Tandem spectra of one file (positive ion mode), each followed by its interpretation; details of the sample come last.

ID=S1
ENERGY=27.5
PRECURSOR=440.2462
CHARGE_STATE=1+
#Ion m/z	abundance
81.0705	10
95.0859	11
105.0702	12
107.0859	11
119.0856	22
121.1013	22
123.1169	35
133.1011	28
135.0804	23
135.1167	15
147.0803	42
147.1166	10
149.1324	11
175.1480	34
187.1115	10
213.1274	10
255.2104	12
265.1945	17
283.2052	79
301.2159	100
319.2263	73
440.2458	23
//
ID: The ion is C23H38NO5S+. Estimated probability 1.00.
Peak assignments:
  81.0705 C6H9+
  95.0859 C7H11+
  105.0702 C8H9+
  107.0859 C8H11+
  119.0856 C9H11+
  121.1013 C9H13+
  123.1169 C9H15+
  133.1011 C10H13+
  135.0804 C9H11O+
  135.1167 C10H15+
  147.0803 C10H11O+
  147.1166 C11H15+
  149.1324 C11H17+
  175.1480 C13H19+
  187.1115 C13H15O+
  213.1274 C15H17O+
  255.2104 C19H27+
  265.1945 C20H25+
  283.2052 C20H27O+
  301.2159 C20H29O2+
  319.2263 C20H31O3+
  440.2458 C23H38NO5S+ (precursor)

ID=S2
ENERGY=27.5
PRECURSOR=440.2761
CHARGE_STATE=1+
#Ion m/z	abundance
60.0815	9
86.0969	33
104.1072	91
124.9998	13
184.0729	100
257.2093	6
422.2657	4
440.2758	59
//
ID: [M+H]+ of LPC 12:0, C20H42NO7P (rule-based lipid annotation).
Peak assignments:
  60.0815 C3H10N+
  86.0969 C5H12N+
  104.1072 C5H14NO+
  124.9998 C2H6O4P+
  184.0729 C5H15NO4P+
  422.2657 C20H41NO6P+ (H2O lost)
  440.2758 C20H43NO7P+ (precursor)

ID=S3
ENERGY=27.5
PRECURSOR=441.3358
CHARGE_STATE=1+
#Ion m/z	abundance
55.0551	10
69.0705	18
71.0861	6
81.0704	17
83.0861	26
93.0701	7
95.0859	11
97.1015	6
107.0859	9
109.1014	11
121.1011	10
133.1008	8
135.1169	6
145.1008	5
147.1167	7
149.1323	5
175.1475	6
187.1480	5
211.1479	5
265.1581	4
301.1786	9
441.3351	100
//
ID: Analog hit: enoxolone | CC1(C(=O)O)CCC2(C)CCC3(C)C(=CC(=O)C4C5(C)CCC(O)C(C)(C)C5CCC43C)C2C1 | [M+H-H2O]+ | delta -12.0000 | -C. That gives C29H45O3+. The link is tentative.
Peak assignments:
  55.0551 C4H7+
  69.0705 C5H9+
  71.0861 C5H11+
  81.0704 C6H9+
  83.0861 C6H11+
  93.0701 C7H9+
  95.0859 C7H11+
  97.1015 C7H13+
  107.0859 C8H11+
  109.1014 C8H13+
  121.1011 C9H13+
  133.1008 C10H13+
  135.1169 C10H15+
  145.1008 C11H13+
  147.1167 C11H15+
  149.1323 C11H17+
  175.1475 C13H19+
  187.1480 C14H19+
  441.3351 C29H45O3+ (precursor)

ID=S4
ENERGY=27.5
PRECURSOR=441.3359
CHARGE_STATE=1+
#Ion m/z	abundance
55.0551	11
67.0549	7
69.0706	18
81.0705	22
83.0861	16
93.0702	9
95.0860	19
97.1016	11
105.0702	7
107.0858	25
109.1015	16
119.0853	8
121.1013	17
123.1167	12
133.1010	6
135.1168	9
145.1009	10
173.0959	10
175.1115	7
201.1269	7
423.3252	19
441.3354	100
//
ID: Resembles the [M+H]+ spectrum of Ergosterol peroxide (CC(C)C(C)C=CC(C)C1CCC2C1(C)CCC1C23C=CC2(CC(O)CCC12C)OO3, m/z 429.3363); the precursor differs by +C. So [M+H]+ of C29H44O3. The scaffold is a hypothesis.
Peak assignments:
  55.0551 C4H7+
  67.0549 C5H7+
  69.0706 C5H9+
  81.0705 C6H9+
  83.0861 C6H11+
  93.0702 C7H9+
  95.0860 C7H11+
  97.1016 C7H13+
  105.0702 C8H9+
  107.0858 C8H11+
  109.1015 C8H13+
  119.0853 C9H11+
  121.1013 C9H13+
  123.1167 C9H15+
  133.1010 C10H13+
  135.1168 C10H15+
  145.1009 C11H13+
  173.0959 C12H13O+
  175.1115 C12H15O+
  201.1269 C14H17O+
  423.3252 C29H43O2+ (H2O lost)
  441.3354 C29H45O3+ (precursor)

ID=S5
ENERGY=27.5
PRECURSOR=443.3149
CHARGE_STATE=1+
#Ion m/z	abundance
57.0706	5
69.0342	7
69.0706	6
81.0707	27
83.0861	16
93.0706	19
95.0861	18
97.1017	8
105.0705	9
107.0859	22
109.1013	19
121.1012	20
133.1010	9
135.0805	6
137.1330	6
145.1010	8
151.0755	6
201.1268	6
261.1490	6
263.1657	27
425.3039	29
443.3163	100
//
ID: The ion is C28H43O4+. Estimated probability 0.98.
Peak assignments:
  57.0706 C4H9+
  69.0342 C4H5O+
  69.0706 C5H9+
  81.0707 C6H9+
  83.0861 C6H11+
  93.0706 C7H9+
  95.0861 C7H11+
  97.1017 C7H13+
  105.0705 C8H9+
  107.0859 C8H11+
  109.1013 C8H13+
  121.1012 C9H13+
  133.1010 C10H13+
  135.0805 C9H11O+
  137.1330 C10H17+
  145.1010 C11H13+
  151.0755 C9H11O2+
  201.1268 C14H17O+
  261.1490 C16H21O3+
  425.3039 C28H41O3+ (H2O lost)
  443.3163 C28H43O4+ (precursor)

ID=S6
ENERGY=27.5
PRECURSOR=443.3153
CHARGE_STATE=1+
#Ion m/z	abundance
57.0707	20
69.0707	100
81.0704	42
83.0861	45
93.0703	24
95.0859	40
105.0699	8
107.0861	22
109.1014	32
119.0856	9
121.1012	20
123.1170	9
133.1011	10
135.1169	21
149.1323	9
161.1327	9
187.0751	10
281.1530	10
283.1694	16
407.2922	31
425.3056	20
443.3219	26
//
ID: The ion is C28H43O4+. Estimated probability 1.00.
Peak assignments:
  57.0707 C4H9+
  69.0707 C5H9+
  81.0704 C6H9+
  83.0861 C6H11+
  93.0703 C7H9+
  95.0859 C7H11+
  105.0699 C8H9+
  107.0861 C8H11+
  109.1014 C8H13+
  119.0856 C9H11+
  121.1012 C9H13+
  123.1170 C9H15+
  133.1011 C10H13+
  135.1169 C10H15+
  149.1323 C11H17+
  161.1327 C12H17+
  187.0751 C12H11O2+
  283.1694 C19H23O2+
  425.3056 C28H41O3+ (H2O lost)

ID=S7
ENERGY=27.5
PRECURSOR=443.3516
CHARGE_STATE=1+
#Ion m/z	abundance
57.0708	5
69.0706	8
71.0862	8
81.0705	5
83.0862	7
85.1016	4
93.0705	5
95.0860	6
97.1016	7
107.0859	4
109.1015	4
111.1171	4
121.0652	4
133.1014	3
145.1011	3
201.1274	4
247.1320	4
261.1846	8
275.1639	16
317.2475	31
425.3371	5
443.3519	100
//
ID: The ion is C29H47O3+. Estimated probability 1.00.
Peak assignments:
  57.0708 C4H9+
  69.0706 C5H9+
  71.0862 C5H11+
  81.0705 C6H9+
  83.0862 C6H11+
  85.1016 C6H13+
  93.0705 C7H9+
  95.0860 C7H11+
  97.1016 C7H13+
  107.0859 C8H11+
  109.1015 C8H13+
  111.1171 C8H15+
  121.0652 C8H9O+
  133.1014 C10H13+
  145.1011 C11H13+
  201.1274 C14H17O+
  247.1320 C15H19O3+
  261.1846 C17H25O2+
  275.1639 C17H23O3+
  317.2475 C21H33O2+
  443.3519 C29H47O3+ (precursor)

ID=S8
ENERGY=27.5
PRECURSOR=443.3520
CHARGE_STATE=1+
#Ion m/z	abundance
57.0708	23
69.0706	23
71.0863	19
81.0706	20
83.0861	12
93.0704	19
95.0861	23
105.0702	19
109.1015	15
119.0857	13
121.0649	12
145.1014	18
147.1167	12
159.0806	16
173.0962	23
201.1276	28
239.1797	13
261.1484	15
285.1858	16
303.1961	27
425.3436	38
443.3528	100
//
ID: The ion is C29H47O3+. Estimated probability 1.00.
Peak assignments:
  57.0708 C4H9+
  69.0706 C5H9+
  71.0863 C5H11+
  81.0706 C6H9+
  83.0861 C6H11+
  93.0704 C7H9+
  95.0861 C7H11+
  105.0702 C8H9+
  109.1015 C8H13+
  119.0857 C9H11+
  121.0649 C8H9O+
  145.1014 C11H13+
  147.1167 C11H15+
  159.0806 C11H11O+
  173.0962 C12H13O+
  201.1276 C14H17O+
  239.1797 C18H23+
  261.1484 C16H21O3+
  285.1858 C19H25O2+
  303.1961 C19H27O3+
  425.3436 C29H45O2+ (H2O lost)
  443.3528 C29H47O3+ (precursor)

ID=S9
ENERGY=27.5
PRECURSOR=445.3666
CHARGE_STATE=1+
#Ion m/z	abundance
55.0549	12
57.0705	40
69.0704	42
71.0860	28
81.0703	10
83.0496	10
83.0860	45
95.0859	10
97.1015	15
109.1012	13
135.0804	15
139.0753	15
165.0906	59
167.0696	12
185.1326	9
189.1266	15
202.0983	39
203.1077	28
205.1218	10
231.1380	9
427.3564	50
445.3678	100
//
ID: The ion is C29H49O3+. Estimated probability 1.00.
Peak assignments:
  55.0549 C4H7+
  57.0705 C4H9+
  69.0704 C5H9+
  71.0860 C5H11+
  81.0703 C6H9+
  83.0496 C5H7O+
  83.0860 C6H11+
  95.0859 C7H11+
  97.1015 C7H13+
  109.1012 C8H13+
  135.0804 C9H11O+
  139.0753 C8H11O2+
  165.0906 C10H13O2+
  167.0696 C9H11O3+
  185.1326 C14H17+
  189.1266 C13H17O+
  202.0983 C13H14O2+•
  203.1077 C13H15O2+
  205.1218 C13H17O2+
  231.1380 C15H19O2+
  427.3564 C29H47O2+ (H2O lost)
  445.3678 C29H49O3+ (precursor)

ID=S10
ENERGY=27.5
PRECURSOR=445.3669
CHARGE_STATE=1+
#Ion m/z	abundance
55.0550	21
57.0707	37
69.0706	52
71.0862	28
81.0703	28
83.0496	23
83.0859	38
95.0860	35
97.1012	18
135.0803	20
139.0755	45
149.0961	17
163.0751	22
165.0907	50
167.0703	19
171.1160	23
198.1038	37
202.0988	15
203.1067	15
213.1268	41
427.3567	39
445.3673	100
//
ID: The ion is C29H49O3+. Estimated probability 0.99.
Peak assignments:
  55.0550 C4H7+
  57.0707 C4H9+
  69.0706 C5H9+
  71.0862 C5H11+
  81.0703 C6H9+
  83.0496 C5H7O+
  83.0859 C6H11+
  95.0860 C7H11+
  97.1012 C7H13+
  135.0803 C9H11O+
  139.0755 C8H11O2+
  149.0961 C10H13O+
  163.0751 C10H11O2+
  165.0907 C10H13O2+
  167.0703 C9H11O3+
  171.1160 C13H15+
  198.1038 C14H14O+•
  202.0988 C13H14O2+•
  203.1067 C13H15O2+
  213.1268 C15H17O+
  427.3567 C29H47O2+ (H2O lost)
  445.3673 C29H49O3+ (precursor)

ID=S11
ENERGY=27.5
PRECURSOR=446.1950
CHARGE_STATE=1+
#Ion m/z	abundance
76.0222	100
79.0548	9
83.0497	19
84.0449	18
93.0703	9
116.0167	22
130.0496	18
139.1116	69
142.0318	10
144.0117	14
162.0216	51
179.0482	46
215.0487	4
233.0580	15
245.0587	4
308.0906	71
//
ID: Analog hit: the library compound | CC(C)=CCCC(C)=CCNC(CCC(=O)NC(CS)C(=O)NCC(=O)O)C(=O)O | [M+H]+ | delta +1.9793 | +O -CH2. Ion C19H32N3O7S+, neutral C19H31N3O7S. The link is tentative.
Peak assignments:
  76.0222 C2H6NS+
  79.0548 C6H7+
  83.0497 C5H7O+
  84.0449 C4H6NO+
  116.0167 C4H6NOS+
  130.0496 C5H8NO3+
  139.1116 C9H15O+
  142.0318 C6H8NOS+
  144.0117 C5H6NO2S+
  162.0216 C5H8NO3S+
  179.0482 C5H11N2O3S+
  245.0587 C9H13N2O4S+
  308.0906 C10H18N3O6S+

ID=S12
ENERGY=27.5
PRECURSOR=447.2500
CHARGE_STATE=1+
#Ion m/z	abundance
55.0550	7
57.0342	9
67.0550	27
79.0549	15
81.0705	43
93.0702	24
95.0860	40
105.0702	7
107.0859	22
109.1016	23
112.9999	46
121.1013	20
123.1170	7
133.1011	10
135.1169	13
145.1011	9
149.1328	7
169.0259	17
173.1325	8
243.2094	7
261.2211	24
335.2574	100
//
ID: C22H40O7P+; most likely C22H39O7P as [M+H]+. No structure assigned. Class: Glycerophospholipids. Estimated probability 0.96.
Peak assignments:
  55.0550 C4H7+
  57.0342 C3H5O+
  67.0550 C5H7+
  79.0549 C6H7+
  81.0705 C6H9+
  93.0702 C7H9+
  95.0860 C7H11+
  105.0702 C8H9+
  107.0859 C8H11+
  109.1016 C8H13+
  112.9999 CH6O4P+
  121.1013 C9H13+
  123.1170 C9H15+
  133.1011 C10H13+
  135.1169 C10H15+
  145.1011 C11H13+
  149.1328 C11H17+
  169.0259 C4H10O5P+
  173.1325 C13H17+
  261.2211 C18H29O+
  335.2574 C21H35O3+
Possible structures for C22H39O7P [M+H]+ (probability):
  0.11 CCC=CCC=CCC=CCCCCCCCC(=O)OCC(O)COP(=O)(O)OC (in silico)
  0.04 CCC=CCC=CCC=CCCCCCCCC(=O)OC(CO)COP(=O)(O)OC (in silico)
  0.85 something else

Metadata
Species named by the depositors: Oryza sativa
Instrument: Q Exactive
Study: Reference metabolome of Oryza sativa, several tissues, redundant spectra removed
